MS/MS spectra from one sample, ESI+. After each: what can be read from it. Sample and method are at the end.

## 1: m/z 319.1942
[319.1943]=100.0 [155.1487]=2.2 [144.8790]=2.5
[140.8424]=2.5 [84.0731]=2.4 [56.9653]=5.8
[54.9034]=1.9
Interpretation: Not annotated. Retention 471 s.

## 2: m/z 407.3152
[407.3175]=26.0(C25H43O4+ (precursor)) [339.2887]=40.2(C21H39O3+) [315.2702]=11.6
[265.2535]=51.5(C18H33O+) [261.0435]=23.9 [247.2410]=25.9
[247.0277]=24.6 [233.0117]=25.5 [169.0256]=33.3
[163.1482]=10.7(C12H19+) [149.1329]=30.5(C11H17+) [135.1171]=45.9(C10H15+)
[123.1169]=23.5(C9H15+) [121.1012]=65.4(C9H13+) [112.9998]=20.5
[109.1012]=61.1(C8H13+) [107.0856]=34.9(C8H11+) [97.1013]=56.1(C7H13+)
[95.0856]=80.4(C7H11+) [93.0700]=32.5(C7H9+) [83.0857]=66.6(C6H11+)
[81.0701]=100.0(C6H9+) [79.0545]=20.9(C6H7+) [71.0859]=32.3(C5H11+)
[69.0702]=86.6(C5H9+) [67.0547]=53.8(C5H7+) [57.0704]=42.5(C4H9+)
[55.0548]=32.9(C4H7+)
Interpretation: Ion formula probably C25H43O4+. Retention 473 s.

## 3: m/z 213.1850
[195.1744]=20.7(C13H23O+) [191.0009]=34.2 [177.1639]=95.3(C13H21+)
[149.9408]=27.1 [145.0429]=12.8 [139.1123]=30.9(C9H15O+)
[135.1170]=43.5(C10H15+) [125.0964]=13.1(C8H13O+) [121.9569]=9.4
[121.1014]=59.0 [111.1171]=22.7(C8H15+) [111.0805]=28.1(C7H11O+)
[109.1014]=22.8(C8H13+) [107.0855]=38.3(C8H11+) [97.1015]=88.0(C7H13+)
[97.0650]=32.5(C6H9O+) [95.0857]=74.0(C7H11+) [93.0700]=20.1(C7H9+)
[88.0759]=12.4 [85.1014]=10.9(C6H13+) [83.0857]=71.3(C6H11+)
[81.0701]=47.0(C6H9+) [79.0546]=9.6(C6H7+) [71.0858]=40.1(C5H11+)
[69.0703]=100.0(C5H9+) [67.0546]=20.7(C5H7+) [57.0704]=46.5(C4H9+)
[55.0547]=50.5(C4H7+)
Interpretation: Ion formula C13H25O2+; adduct and structure open. Retention 499 s.
Structure candidates, most likely first: 4% 13-Hydroxytridecanoic acid, O=C(O)CCCCCCCCCCCCO as [M+H-H2O]+ | 4% delta-Tridecalactone, CCCCCCCCC1CCCC(=O)O1 as [M+H]+ | 3% 8-hydroxytridecanoic acid, CCCCCC(O)CCCCCCC(=O)O as [M+H-H2O]+ | 89% none of these

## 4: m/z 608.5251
[516.8392]=3.1 [293.1750]=19.3(C17H25O4+) [238.1158]=4.7
[237.1122]=81.7(C13H17O4+) [210.1207]=7.1 [209.1175]=100.0(C12H17O3+)
[191.1074]=5.3(C12H15O2+) [181.0501]=5.4(C9H9O4+) [154.9364]=2.7
[153.0543]=5.5(C8H9O3+) [108.9012]=2.5 [69.8969]=2.7
[67.0543]=2.7 [57.0703]=3.7
Interpretation: Ion formula probably C37H70NO5+. Retention 618 s.

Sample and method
Organism: Mus musculus
MS platform: Q Exactive
Preparation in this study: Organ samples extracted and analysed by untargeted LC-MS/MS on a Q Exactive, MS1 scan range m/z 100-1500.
Material: thymus
Sex: female
Title: ABX 3D Mouse Plates 22-28
